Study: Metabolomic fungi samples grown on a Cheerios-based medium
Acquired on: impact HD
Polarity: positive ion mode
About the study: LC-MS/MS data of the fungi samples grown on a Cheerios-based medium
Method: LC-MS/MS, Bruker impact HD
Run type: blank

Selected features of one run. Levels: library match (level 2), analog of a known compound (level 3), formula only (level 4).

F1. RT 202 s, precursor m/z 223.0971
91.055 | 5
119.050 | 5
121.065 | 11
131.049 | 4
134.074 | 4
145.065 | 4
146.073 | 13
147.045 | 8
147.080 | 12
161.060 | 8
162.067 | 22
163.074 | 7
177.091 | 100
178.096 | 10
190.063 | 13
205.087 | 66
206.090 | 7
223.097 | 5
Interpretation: Ion C12H15O4+, likely [M+H]+ of C12H14O4; structure open. Estimated probability 0.99.
Annotated peaks: 91.055 = C7H7+ (loss of C5H8O4); 119.050 = C8H7O+ (loss of C4H8O3); 121.065 = C8H9O+ (loss of C4H6O3); 131.049 = C9H7O+ (loss of C3H8O3); 145.065 = C10H9O+ (loss of C2H6O3); 147.045 = C9H7O2+ (loss of C3H8O2); 147.080 = C10H11O+ (loss of C2H4O3); 161.060 = C10H9O2+ (loss of C2H6O2); 177.091 = C11H13O2+ (loss of CH2O2); 205.087 = C12H13O3+ (loss of H2O); 223.097 = precursor
Candidates for C12H14O4 [M+H]+, with the chance of each: dimecrotic acid, COc1ccc(C(C)=CC(=O)O)c(OC)c1 (0.34); 3-ethyl-5,7-dimethoxy-3H-2-benzofuran-1-one, CCC1OC(=O)c2c(OC)cc(OC)cc21 (0.09); COc1cc2c(c(OC)c1)C(=O)OC(C)C2 (0.05); 5,7-dimethoxy-3,3-dimethyl-2-benzofuran-1-one, COc1cc(OC)c2c(c1)C(C)(C)OC2=O (0.03); not listed (0.49)

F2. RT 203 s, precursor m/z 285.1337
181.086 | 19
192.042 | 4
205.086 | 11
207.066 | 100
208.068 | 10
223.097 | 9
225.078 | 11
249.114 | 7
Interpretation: Ion C14H21O6+, likely [M+H]+ of C14H20O6; structure open. Estimated probability 0.99.
Annotated peaks: 181.086 = C10H13O3+ (loss of C4H8O3); 205.086 = C12H13O3+ (loss of C2H8O3); 207.066 = C11H11O4+ (loss of C3H10O2); 223.097 = C12H15O4+ (loss of C2H6O2); 225.078 = C11H13O5+ (loss of C3H8O); 249.114 = C14H17O4+ (loss of 2 H2O)
Candidates for C14H20O6 [M+H]+, with the chance of each: COc1cc(OC)c(C(=O)CC(C)O)c(O)c1CCO (in silico) (0.13); not listed (0.87)

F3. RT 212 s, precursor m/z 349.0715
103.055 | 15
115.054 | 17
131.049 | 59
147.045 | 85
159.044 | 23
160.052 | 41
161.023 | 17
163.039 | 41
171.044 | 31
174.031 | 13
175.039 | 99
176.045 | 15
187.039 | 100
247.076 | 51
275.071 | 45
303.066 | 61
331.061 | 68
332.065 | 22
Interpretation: The ion is C20H13O6+. Estimated probability 1.00.
Annotated peaks: 103.055 = C8H7+; 115.054 = C9H7+; 131.049 = C9H7O+; 147.045 = C9H7O2+; 159.044 = C10H7O2+ (loss of C10H6O4); 161.023 = C9H5O3+ (loss of C11H8O3); 163.039 = C9H7O3+ (loss of C11H6O3); 171.044 = C11H7O2+ (loss of C9H6O4); 175.039 = C10H7O3+ (loss of C10H6O3); 187.039 = C11H7O3+ (loss of C9H6O3); 247.076 = C17H11O2+ (loss of C3H2O4); 275.071 = C18H11O3+ (loss of C2H2O3); 303.066 = C19H11O4+ (loss of CH2O2); 331.061 = C20H11O5+ (loss of H2O)

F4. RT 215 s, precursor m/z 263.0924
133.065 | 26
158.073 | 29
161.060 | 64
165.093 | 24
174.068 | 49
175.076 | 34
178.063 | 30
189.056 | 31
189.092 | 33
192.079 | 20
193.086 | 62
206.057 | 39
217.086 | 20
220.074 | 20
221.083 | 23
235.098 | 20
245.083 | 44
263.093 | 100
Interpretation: The ion is C14H15O5+. Estimated probability 0.99.
Annotated peaks: 133.065 = C9H9O+ (loss of C5H6O4); 161.060 = C10H9O2+ (loss of C4H6O3); 165.093 = C10H13O2+ (loss of C4H2O3); 175.076 = C11H11O2+ (loss of C3H4O3); 189.056 = C11H9O3+ (loss of C3H6O2); 189.092 = C12H13O2+ (loss of C2H2O3); 193.086 = C11H13O3+ (loss of C3H2O2); 217.086 = C13H13O3+ (loss of CH2O2); 221.083 = C12H13O4+ (loss of C2H2O); 235.098 = C13H15O4+ (loss of CO); 245.083 = C14H13O4+ (loss of H2O); 263.093 = precursor
Candidates for C14H14O5 [M+H]+, with the chance of each: 6,8-dimethoxy-3-(2-oxopropyl)isochromen-1-one, COc1cc(OC)c2c(=O)oc(CC(C)=O)cc2c1 (0.09); COc1cc(OC)c2oc(=O)c(CC(C)=O)cc2c1 (0.04); not listed (0.87)

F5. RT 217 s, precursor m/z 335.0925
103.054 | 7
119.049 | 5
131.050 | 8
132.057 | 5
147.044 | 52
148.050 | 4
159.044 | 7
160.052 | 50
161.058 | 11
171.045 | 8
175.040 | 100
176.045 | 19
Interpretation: Ion C20H15O5+, likely [M+H]+ of C20H14O5; structure open. Estimated probability 0.98.
Annotated peaks: 103.054 = C8H7+; 119.049 = C8H7O+; 131.050 = C9H7O+; 147.044 = C9H7O2+ (loss of C11H8O3); 159.044 = C10H7O2+ (loss of C10H8O3); 171.045 = C11H7O2+ (loss of C9H8O3); 175.040 = C10H7O3+ (loss of C10H8O2)
Candidates for C20H14O5 [M+H]+, with the chance of each: 4-(4,8-dihydroxynaphthalen-1-yl)oxynaphthalene-1,5-diol, Oc1ccc(Oc2ccc(O)c3cccc(O)c23)c2c(O)cccc12 (0.44); 2-(1,5-dihydroxynaphthalen-2-yl)oxynaphthalene-1,5-diol, Oc1cccc2c(O)c(Oc3ccc4c(O)cccc4c3O)ccc12 (0.04); 2-(1,4-dihydroxynaphthalen-2-yl)oxynaphthalene-1,4-diol, Oc1cc(Oc2cc(O)c3ccccc3c2O)c(O)c2ccccc12 (0.04); Oc1ccc(O)c2c1C=CC(O)C21Oc2cccc3cccc(c23)O1 (0.04); not listed (0.44)

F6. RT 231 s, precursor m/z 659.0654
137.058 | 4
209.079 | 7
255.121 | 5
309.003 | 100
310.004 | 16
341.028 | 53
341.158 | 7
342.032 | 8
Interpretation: The ion is C30H20NaO16+. Estimated probability 0.95.

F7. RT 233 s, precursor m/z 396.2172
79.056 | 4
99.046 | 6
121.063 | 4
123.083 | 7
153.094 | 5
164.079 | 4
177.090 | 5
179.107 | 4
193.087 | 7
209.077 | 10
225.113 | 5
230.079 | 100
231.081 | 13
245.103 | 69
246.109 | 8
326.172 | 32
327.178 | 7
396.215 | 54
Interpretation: Unassigned.

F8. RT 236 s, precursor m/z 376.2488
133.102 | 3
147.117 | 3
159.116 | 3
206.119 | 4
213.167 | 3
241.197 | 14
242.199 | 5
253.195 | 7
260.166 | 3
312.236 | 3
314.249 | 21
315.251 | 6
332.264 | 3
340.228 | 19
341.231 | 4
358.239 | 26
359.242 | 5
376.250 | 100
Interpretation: Ion C22H34NO4+, likely [M+H]+ of C22H33NO4; structure open. Estimated probability 0.88.
Annotated peaks: 133.102 = C10H13+; 147.117 = C11H15+; 159.116 = C12H15+; 206.119 = C12H16NO2+ (loss of C10H18O2); 241.197 = C18H25+ (loss of C4H9NO4); 253.195 = C19H25+ (loss of C3H9NO4); 260.166 = C16H22NO2+ (loss of C6H12O2); 314.249 = C21H32NO+ (loss of CH2O3); 340.228 = C22H30NO2+ (loss of 2 H2O); 358.239 = C22H32NO3+ (loss of H2O); 376.250 = precursor

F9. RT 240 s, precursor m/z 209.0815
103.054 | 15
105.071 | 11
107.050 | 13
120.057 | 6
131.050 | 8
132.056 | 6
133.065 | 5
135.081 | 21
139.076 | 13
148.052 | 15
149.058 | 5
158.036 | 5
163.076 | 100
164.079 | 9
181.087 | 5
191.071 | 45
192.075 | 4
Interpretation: Ion C11H13O4+, likely [M+H]+ of C11H12O4; structure open. Class: Benzopyrans. Estimated probability 0.99.
Annotated peaks: 103.054 = C8H7+ (loss of C3H6O4); 105.071 = C8H9+ (loss of C3H4O4); 107.050 = C7H7O+ (loss of C4H6O3); 131.050 = C9H7O+ (loss of C2H6O3); 133.065 = C9H9O+ (loss of C2H4O3); 135.081 = C9H11O+ (loss of C2H2O3); 139.076 = C8H11O2+ (loss of C3H2O2); 163.076 = C10H11O2+ (loss of CH2O2); 181.087 = C10H13O3+ (loss of CO); 191.071 = C11H11O3+ (loss of H2O)

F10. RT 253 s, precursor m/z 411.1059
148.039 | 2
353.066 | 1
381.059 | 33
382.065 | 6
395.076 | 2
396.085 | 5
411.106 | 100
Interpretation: The ion is C20H20NaO8+. Estimated probability 0.99.
Annotated peaks: 381.059 = C18H14NaO8+ (loss of C2H6); 395.076 = C19H16NaO8+ (loss of CH4); 411.106 = precursor

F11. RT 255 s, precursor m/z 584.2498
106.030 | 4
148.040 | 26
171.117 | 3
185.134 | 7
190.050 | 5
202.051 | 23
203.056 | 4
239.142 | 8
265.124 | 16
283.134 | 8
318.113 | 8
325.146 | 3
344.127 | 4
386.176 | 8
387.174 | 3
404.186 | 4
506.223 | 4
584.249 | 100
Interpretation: [M+H]+, C31H37NO10, CC(=O)OCC1(C)C(OC(C)=O)CCC2(C)C1CC(OC(C)=O)C1(C)Oc3cc(-c4cccnc4)oc(=O)c3C(O)C21, Pyripyropene A [level 2].
Annotated peaks: 106.030 = C6H4NO+; 148.040 = C8H6NO2+; 171.117 = C13H15+; 185.134 = C14H17+; 190.050 = C10H8NO3+; 202.051 = C11H8NO3+; 239.142 = C17H19O+; 265.124 = C18H17O2+; 283.134 = C18H19O3+; 318.113 = C20H16NO3+; 325.146 = C20H21O4+; 344.127 = C22H18NO3+; 386.176 = C25H24NO3+ (loss of C6H14O7); 387.174 = C29H23O+ (loss of C2H15NO9); 404.186 = C25H26NO4+ (loss of C6H12O6); 506.223 = C29H32NO7+ (loss of C2H6O3); 584.249 = precursor

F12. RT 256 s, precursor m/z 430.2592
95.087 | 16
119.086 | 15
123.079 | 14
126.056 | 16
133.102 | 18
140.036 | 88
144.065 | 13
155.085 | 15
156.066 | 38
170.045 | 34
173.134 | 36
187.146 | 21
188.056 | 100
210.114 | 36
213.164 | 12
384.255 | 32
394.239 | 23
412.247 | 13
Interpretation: Ion C25H36NO5+, likely [M+H]+ of C25H35NO5; structure open. Estimated probability 0.95.
Annotated peaks: 119.086 = C9H11+; 126.056 = C6H8NO2+; 133.102 = C10H13+; 140.036 = C6H6NO3+; 144.065 = C6H10NO3+; 155.085 = C12H11+; 156.066 = C7H10NO3+; 170.045 = C7H8NO4+; 173.134 = C13H17+; 188.056 = C7H10NO5+; 210.114 = C11H16NO3+; 213.164 = C16H21+; 384.255 = C24H34NO3+ (loss of CH2O2); 394.239 = C25H32NO3+ (loss of 2 H2O); 412.247 = C25H34NO4+ (loss of H2O)
Candidates for C25H35NO5 [M+H]+, with the chance of each: CC1=CC2CC(C)CCC2C2(C)C(=C3C(=O)C(CO)N(C)C3=O)OC(C=CC(C)O)C12 (0.14); not listed (0.86)

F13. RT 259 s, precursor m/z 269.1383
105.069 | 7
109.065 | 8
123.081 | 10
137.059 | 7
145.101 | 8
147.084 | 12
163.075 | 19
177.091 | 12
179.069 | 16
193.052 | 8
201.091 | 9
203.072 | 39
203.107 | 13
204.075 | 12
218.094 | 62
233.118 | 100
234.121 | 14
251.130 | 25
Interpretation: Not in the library, but it fragments like Phomalone (CCCC(=O)c1c(OC)cc(O)c(CCO)c1O) offset by +14.0157 = +CH2. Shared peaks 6, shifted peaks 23. Ion C14H21O5+, neutral C14H20O5. Treat the relationship as a lead only.
Annotated peaks: 105.069 = C8H9+ (loss of C6H12O5); 145.101 = C11H13+ (loss of C3H8O5); 163.075 = C10H11O2+ (loss of C4H10O3); 177.091 = C11H13O2+ (loss of C3H8O3); 201.091 = C13H13O2+ (loss of CH8O3); 203.072 = C12H11O3+ (loss of C2H10O2); 233.118 = C14H17O3+ (loss of 2 H2O); 251.130 = C14H19O4+ (loss of H2O)

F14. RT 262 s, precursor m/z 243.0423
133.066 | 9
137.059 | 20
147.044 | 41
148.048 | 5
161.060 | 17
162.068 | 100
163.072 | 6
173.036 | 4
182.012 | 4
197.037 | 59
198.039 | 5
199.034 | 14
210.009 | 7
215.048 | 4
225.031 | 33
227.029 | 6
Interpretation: Ion C11H12ClO4+, likely [M+H]+ of C11H11ClO4; structure open. Estimated probability 0.91.
Annotated peaks: 133.066 = C9H9O+ (loss of C2H3ClO3); 147.044 = C9H7O2+ (loss of C2H5ClO2); 161.060 = C10H9O2+ (loss of CH3ClO2); 173.036 = C8H10ClO2+ (loss of C3H2O2); 197.037 = C10H10ClO2+ (loss of CH2O2); 215.048 = C10H12ClO3+ (loss of CO); 225.031 = C11H10ClO3+ (loss of H2O)

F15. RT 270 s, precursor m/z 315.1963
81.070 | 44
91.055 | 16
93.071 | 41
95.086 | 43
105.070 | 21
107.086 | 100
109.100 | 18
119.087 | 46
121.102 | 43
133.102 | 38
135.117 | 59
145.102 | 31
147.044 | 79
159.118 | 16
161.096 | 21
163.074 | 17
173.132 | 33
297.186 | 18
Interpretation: The ion is C20H27O3+. Estimated probability 0.99.
Annotated peaks: 81.070 = C6H9+; 91.055 = C7H7+; 93.071 = C7H9+; 95.086 = C7H11+; 105.070 = C8H9+; 107.086 = C8H11+; 109.100 = C8H13+; 119.087 = C9H11+ (loss of C11H16O3); 121.102 = C9H13+ (loss of C11H14O3); 133.102 = C10H13+ (loss of C10H14O3); 135.117 = C10H15+ (loss of C10H12O3); 145.102 = C11H13+ (loss of C9H14O3); 147.044 = C9H7O2+ (loss of C11H20O); 159.118 = C12H15+ (loss of C8H12O3); 161.096 = C11H13O+ (loss of C9H14O2); 173.132 = C13H17+ (loss of C7H10O3); 297.186 = C20H25O2+ (loss of H2O)

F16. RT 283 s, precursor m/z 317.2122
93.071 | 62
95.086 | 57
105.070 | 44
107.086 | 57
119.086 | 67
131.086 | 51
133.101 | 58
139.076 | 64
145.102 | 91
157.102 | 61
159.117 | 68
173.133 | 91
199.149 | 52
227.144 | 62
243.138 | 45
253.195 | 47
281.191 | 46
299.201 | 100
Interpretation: The ion is C20H29O3+. Estimated probability 1.00.
Annotated peaks: 93.071 = C7H9+; 95.086 = C7H11+; 105.070 = C8H9+; 107.086 = C8H11+; 119.086 = C9H11+ (loss of C11H18O3); 131.086 = C10H11+ (loss of C10H18O3); 133.101 = C10H13+ (loss of C10H16O3); 139.076 = C8H11O2+ (loss of C12H18O); 145.102 = C11H13+ (loss of C9H16O3); 157.102 = C12H13+ (loss of C8H16O3); 159.117 = C12H15+ (loss of C8H14O3); 173.133 = C13H17+ (loss of C7H12O3); 199.149 = C15H19+ (loss of C5H10O3); 227.144 = C16H19O+ (loss of C4H10O2); 243.138 = C16H19O2+ (loss of C4H10O); 253.195 = C19H25+ (loss of CH2O2 + H2O); 281.191 = C20H25O+ (loss of 2 H2O); 299.201 = C20H27O2+ (loss of H2O)
Candidates for C20H28O3 [M+H]+, with the chance of each: CC1=CCCC2(C)OC2CCC(C)=CC2OC(=O)C(C)=C2CC1 (0.18); not listed (0.82)

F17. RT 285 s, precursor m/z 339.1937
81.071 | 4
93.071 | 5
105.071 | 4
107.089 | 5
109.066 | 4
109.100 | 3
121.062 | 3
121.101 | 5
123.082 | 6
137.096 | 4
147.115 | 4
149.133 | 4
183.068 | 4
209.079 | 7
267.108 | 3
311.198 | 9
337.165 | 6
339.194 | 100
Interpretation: The ion is C20H28NaO3+. This ion alone may not settle the call. Estimated probability 0.98.
Annotated peaks: 81.071 = C6H9+; 93.071 = C7H9+; 105.071 = C8H9+; 109.066 = C7H9O+; 121.062 = C6H10NaO+; 121.101 = C9H13+; 123.082 = C8H11O+; 137.096 = C9H13O+; 149.133 = C11H17+ (loss of C9H11NaO3); 311.198 = C19H28NaO2+ (loss of CO); 339.194 = precursor

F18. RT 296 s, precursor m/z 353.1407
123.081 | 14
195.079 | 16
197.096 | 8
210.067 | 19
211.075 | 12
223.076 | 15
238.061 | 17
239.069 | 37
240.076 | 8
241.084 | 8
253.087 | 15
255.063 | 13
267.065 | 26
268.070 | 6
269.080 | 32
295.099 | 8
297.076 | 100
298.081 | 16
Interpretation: The ion is C21H21O5+. Estimated probability 0.93.
Annotated peaks: 123.081 = C8H11O+; 197.096 = C14H13O+ (loss of C7H8O4); 211.075 = C14H11O2+ (loss of C7H10O3); 223.076 = C15H11O2+ (loss of C6H10O3); 253.087 = C16H13O3+ (loss of C5H8O2); 267.065 = C16H11O4+ (loss of C5H10O); 269.080 = C16H13O4+ (loss of C5H8O); 295.099 = C18H15O4+ (loss of C3H6O); 297.076 = C17H13O5+ (loss of C4H8)

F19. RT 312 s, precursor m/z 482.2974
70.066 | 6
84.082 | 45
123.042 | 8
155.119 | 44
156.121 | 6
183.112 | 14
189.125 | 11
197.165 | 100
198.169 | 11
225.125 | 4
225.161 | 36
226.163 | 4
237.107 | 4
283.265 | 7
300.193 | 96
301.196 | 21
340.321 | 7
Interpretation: Ion C23H40N5O6+, likely [M+H]+ of C23H39N5O6; structure open. Estimated probability 0.91.
Annotated peaks: 70.066 = C4H8N+; 84.082 = C5H10N+; 155.119 = C8H15N2O+; 189.125 = C8H17N2O3+; 197.165 = C11H21N2O+; 225.125 = C11H17N2O3+; 225.161 = C12H21N2O2+; 283.265 = C18H35O2+ (loss of C5H5N5O4); 300.193 = C14H26N3O4+ (loss of C9H14N2O2)

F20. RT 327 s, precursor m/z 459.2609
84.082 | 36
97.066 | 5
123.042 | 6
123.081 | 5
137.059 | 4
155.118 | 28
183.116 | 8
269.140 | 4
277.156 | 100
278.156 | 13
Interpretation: Ion C24H35N4O5+, likely [M+H]+ of C24H34N4O5; structure open. Estimated probability 0.94.
Annotated peaks: 84.082 = C5H10N+; 97.066 = C6H9O+; 123.081 = C8H11O+; 155.118 = C8H15N2O+; 277.156 = C15H21N2O3+ (loss of C9H14N2O2); 278.156 = C19H20NO+ (loss of C5H15N3O4)

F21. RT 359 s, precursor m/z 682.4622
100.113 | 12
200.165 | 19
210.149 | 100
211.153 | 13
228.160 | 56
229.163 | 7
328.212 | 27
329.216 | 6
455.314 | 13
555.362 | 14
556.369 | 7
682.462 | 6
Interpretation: Level 2: Enniatin A | C36H63N3O9 | [M+H]+ | O1C(=O)C(C(C)CC)N(C)C(=O)C(C(C)C)OC(=O)C(C(C)CC)N(C)C(=O)C(C(C)C)OC(=O)C(C(C)CC)N(C)C(=O)C1C(C)C Stereochemistry is not determined.
Annotated peaks: 100.113 = C6H14N+; 200.165 = C11H22NO2+; 210.149 = C12H20NO2+; 228.160 = C12H22NO3+; 455.314 = C24H43N2O6+; 555.362 = C29H51N2O8+ (loss of C7H13NO); 682.462 = precursor
